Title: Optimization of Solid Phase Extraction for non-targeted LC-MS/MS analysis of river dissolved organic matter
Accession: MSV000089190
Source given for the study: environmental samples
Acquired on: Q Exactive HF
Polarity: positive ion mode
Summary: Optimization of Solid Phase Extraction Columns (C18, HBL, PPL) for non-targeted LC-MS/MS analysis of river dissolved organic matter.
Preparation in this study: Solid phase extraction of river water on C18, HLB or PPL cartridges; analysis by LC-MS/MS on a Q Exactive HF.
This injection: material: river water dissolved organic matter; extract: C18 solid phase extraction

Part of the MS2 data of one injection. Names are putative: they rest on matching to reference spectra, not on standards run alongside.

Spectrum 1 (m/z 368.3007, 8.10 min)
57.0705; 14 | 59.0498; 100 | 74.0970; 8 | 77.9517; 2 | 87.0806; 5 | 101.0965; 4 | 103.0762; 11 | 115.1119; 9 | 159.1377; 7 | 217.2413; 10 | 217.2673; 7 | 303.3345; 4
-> Likely formula C18H38O6 ([M+NH4]+, ion C18H42NO6+). Likely class: Organooxygen compounds.
Peak formulas, by exact mass: 57.0705 C4H9+ | 59.0498 C3H7O+ | 87.0806 C5H11O+ | 101.0965 C6H13O+ | 103.0762 C5H11O2+ | 115.1119 C7H15O+ | 159.1377 C9H19O2+

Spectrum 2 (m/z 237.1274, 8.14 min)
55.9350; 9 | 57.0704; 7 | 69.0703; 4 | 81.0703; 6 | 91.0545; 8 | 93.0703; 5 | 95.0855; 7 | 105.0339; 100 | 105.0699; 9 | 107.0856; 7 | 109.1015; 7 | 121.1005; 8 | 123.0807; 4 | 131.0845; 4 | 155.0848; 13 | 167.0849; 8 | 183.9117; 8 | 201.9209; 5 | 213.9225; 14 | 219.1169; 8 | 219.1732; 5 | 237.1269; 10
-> Ion formula C17H17O+; adduct and structure open.
Peak formulas, by exact mass: 57.0704 C4H9+ | 69.0703 C5H9+ | 81.0703 C6H9+ | 91.0545 C7H7+ | 93.0703 C7H9+ | 95.0855 C7H11+ | 105.0339 C7H5O+ | 105.0699 C8H9+ | 107.0856 C8H11+ | 121.1005 C9H13+ | 123.0807 C8H11O+ | 155.0848 C12H11+ (loss of C5H6O) | 167.0849 C13H11+ (loss of C4H6O) | 219.1169 C17H15+ (loss of H2O) | 237.1269 precursor

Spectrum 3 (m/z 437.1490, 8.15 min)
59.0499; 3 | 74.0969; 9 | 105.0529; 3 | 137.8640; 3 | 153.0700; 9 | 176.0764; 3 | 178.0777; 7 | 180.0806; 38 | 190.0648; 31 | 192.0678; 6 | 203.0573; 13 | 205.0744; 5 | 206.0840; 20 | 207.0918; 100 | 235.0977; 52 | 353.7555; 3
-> Putatively Losartan carboxylic acid (C22H21ClN6O2, [M+H]+): CCCCc1nc(Cl)c(C(=O)O)n1Cc1ccc(-c2ccccc2-c2nn[nH]n2)cc1 Isomers are not excluded. Class: Benzenoids > Benzene and substituted derivatives.
Peak formulas, by exact mass: 153.0700 C12H9+ | 180.0806 C13H10N+ | 190.0648 C14H8N+ | 203.0573 C9H7N4O2+ | 205.0744 C8H14ClN2O2+ | 206.0840 C14H10N2+• | 207.0918 C14H11N2+ | 235.0977 C14H11N4+ (*Cc1ccc(-c2ccccc2-c2nn[nH]n2)cc1)

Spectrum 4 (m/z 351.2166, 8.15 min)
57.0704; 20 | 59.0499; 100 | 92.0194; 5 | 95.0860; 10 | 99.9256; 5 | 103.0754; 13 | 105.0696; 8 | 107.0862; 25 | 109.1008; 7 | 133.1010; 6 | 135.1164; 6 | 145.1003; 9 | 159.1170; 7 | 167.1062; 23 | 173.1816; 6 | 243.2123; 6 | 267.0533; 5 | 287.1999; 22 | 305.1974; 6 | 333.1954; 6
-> Likely formula C20H30O5 ([M+H]+, ion C20H31O5+).
Peak formulas, by exact mass: 57.0704 C4H9+ | 59.0499 C3H7O+ | 95.0860 C7H11+ | 103.0754 C5H11O2+ | 105.0696 C8H9+ | 107.0862 C8H11+ | 109.1008 C8H13+ | 133.1010 C10H13+ | 135.1164 C10H15+ | 159.1170 C12H15+ | 167.1062 C10H15O2+ | 287.1999 C19H27O2+ (loss of CH2O2 + H2O)

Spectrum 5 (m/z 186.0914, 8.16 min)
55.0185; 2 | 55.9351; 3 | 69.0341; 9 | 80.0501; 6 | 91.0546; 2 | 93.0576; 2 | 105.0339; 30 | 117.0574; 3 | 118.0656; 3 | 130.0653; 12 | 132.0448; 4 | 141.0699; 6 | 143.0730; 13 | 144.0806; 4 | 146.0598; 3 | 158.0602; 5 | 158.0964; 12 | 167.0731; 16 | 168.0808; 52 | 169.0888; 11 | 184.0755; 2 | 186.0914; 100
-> Ion formula C12H12NO+; adduct and structure open.
Peak formulas, by exact mass: 55.0185 C3H3O+ | 69.0341 C4H5O+ | 80.0501 C5H6N+ | 91.0546 C7H7+ (loss of C5H5NO) | 105.0339 C7H5O+ (loss of C5H7N) | 118.0656 C8H8N+ (loss of C4H4O) | 130.0653 C9H8N+ (loss of C3H4O) | 132.0448 C8H6NO+ (loss of C4H6) | 141.0699 C11H9+ (loss of CH3NO) | 143.0730 C10H9N+• | 144.0806 C10H10N+ (loss of C2H2O) | 146.0598 C9H8NO+ (loss of C3H4) | 158.0602 C10H8NO+ (loss of C2H4) | 158.0964 C11H12N+ (loss of CO) | 167.0731 C12H9N+• | 168.0808 C12H10N+ (loss of H2O) | 169.0888 C12H11N+• | 186.0914 precursor

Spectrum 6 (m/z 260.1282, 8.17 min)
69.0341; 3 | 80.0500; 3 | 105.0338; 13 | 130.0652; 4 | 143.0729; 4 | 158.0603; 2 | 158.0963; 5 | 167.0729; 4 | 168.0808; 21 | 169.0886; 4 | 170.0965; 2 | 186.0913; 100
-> Likely formula C15H17NO3 ([M+H]+, ion C15H18NO3+).
Peak formulas, by exact mass: 105.0338 C7H5O+ | 158.0963 C11H12N+ | 168.0808 C12H10N+ (loss of C3H8O3) | 186.0913 C12H12NO+ (loss of C3H6O2)

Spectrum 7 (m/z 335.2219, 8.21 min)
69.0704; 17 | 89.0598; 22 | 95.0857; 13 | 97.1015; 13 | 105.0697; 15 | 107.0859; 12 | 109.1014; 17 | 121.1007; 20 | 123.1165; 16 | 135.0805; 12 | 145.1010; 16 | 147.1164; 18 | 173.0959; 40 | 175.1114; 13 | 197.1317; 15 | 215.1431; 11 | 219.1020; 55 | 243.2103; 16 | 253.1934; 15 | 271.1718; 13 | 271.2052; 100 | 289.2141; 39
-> Likely formula C20H30O4 ([M+H]+, ion C20H31O4+).
Peak formulas, by exact mass: 69.0704 C5H9+ | 95.0857 C7H11+ | 97.1015 C7H13+ | 105.0697 C8H9+ | 107.0859 C8H11+ | 109.1014 C8H13+ | 121.1007 C9H13+ | 123.1165 C9H15+ | 135.0805 C9H11O+ | 145.1010 C11H13+ | 147.1164 C11H15+ | 173.0959 C12H13O+ | 175.1114 C12H15O+ | 215.1431 C15H19O+ | 219.1020 C13H15O3+ | 243.2103 C18H27+ (loss of C2H4O4) | 271.2052 C19H27O+ (loss of CH2O2 + H2O)

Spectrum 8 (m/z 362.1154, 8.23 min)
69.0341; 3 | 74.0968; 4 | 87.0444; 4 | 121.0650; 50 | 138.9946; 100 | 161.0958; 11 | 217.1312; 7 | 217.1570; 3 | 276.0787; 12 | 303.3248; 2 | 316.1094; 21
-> [M+H]+, C19H20ClNO4, CC(C)(Oc1ccc(CCNC(=O)c2ccc(Cl)cc2)cc1)C(=O)O, bezafibrate [level 2]. Compound class: Benzene and substituted derivatives.
Peak formulas, by exact mass: 87.0444 C4H7O2+ (*C(C)(C)C(=O)O) | 121.0650 C8H9O+ | 138.9946 C7H4ClO+ (*C(=O)c1ccc(Cl)cc1) | 161.0958 C11H13O+ | 276.0787 C15H15ClNO2+ (*Oc1ccc(CCNC(=O)c2ccc(Cl)cc2)cc1) | 316.1094 C18H19ClNO2+ (loss of CH2O2)

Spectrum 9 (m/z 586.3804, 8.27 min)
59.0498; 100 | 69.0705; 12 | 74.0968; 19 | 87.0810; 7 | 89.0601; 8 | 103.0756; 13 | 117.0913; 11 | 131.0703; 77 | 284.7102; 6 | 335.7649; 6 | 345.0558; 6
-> Likely formula C27H52O12 ([M+NH4]+, ion C27H56NO12+).
Peak formulas, by exact mass: 59.0498 C3H7O+ | 69.0705 C5H9+ | 87.0810 C5H11O+ | 89.0601 C4H9O2+ | 103.0756 C5H11O2+ | 117.0913 C6H13O2+ | 131.0703 C6H11O3+

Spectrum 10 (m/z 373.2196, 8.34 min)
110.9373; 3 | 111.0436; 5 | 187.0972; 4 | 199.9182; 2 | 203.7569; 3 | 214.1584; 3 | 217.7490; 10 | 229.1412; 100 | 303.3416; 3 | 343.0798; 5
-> Likely formula C17H34O7 ([M+Na]+, ion C17H34NaO7+). Another ion of the same compound would help confirm this.
Peak formulas, by exact mass: 111.0436 C6H7O2+ | 187.0972 C9H15O4+ | 229.1412 C10H22NaO4+

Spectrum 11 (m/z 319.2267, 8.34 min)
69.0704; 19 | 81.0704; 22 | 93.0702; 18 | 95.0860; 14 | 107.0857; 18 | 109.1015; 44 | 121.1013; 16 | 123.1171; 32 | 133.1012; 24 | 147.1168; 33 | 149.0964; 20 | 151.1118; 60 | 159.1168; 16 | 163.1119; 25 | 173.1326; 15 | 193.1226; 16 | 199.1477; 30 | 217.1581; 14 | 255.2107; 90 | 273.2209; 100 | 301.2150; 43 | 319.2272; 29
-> Ion formula C20H31O3+; adduct and structure open. Likely class: Prenol lipids.
Peak formulas, by exact mass: 69.0704 C5H9+ | 81.0704 C6H9+ | 93.0702 C7H9+ | 95.0860 C7H11+ | 107.0857 C8H11+ | 109.1015 C8H13+ | 121.1013 C9H13+ | 123.1171 C9H15+ | 133.1012 C10H13+ | 147.1168 C11H15+ | 149.0964 C10H13O+ | 151.1118 C10H15O+ | 159.1168 C12H15+ | 163.1119 C11H15O+ | 173.1326 C13H17+ | 193.1226 C12H17O2+ | 199.1477 C15H19+ | 217.1581 C15H21O+ | 255.2107 C19H27+ (loss of CH2O2 + H2O) | 273.2209 C19H29O+ (loss of CH2O2) | 319.2272 precursor

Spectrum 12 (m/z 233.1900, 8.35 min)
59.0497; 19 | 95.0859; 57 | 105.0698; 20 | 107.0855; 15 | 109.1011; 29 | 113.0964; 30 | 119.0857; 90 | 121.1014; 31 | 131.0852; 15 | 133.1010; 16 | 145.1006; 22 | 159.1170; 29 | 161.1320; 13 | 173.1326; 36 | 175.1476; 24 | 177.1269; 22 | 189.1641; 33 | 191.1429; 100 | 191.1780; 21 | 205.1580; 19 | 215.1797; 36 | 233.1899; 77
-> Ion formula C16H25O+; adduct and structure open.
Peak formulas, by exact mass: 59.0497 C3H7O+ | 95.0859 C7H11+ | 105.0698 C8H9+ | 107.0855 C8H11+ | 109.1011 C8H13+ | 113.0964 C7H13O+ | 119.0857 C9H11+ | 121.1014 C9H13+ | 131.0852 C10H11+ | 133.1010 C10H13+ | 145.1006 C11H13+ (loss of C5H12O) | 159.1170 C12H15+ (loss of C4H10O) | 161.1320 C12H17+ (loss of C4H8O) | 173.1326 C13H17+ (loss of C3H8O) | 175.1476 C13H19+ (loss of C3H6O) | 177.1269 C12H17O+ (loss of C4H8) | 189.1641 C14H21+ (loss of C2H4O) | 191.1429 C13H19O+ (loss of C3H6) | 205.1580 C14H21O+ (loss of C2H4) | 215.1797 C16H23+ (loss of H2O) | 233.1899 precursor
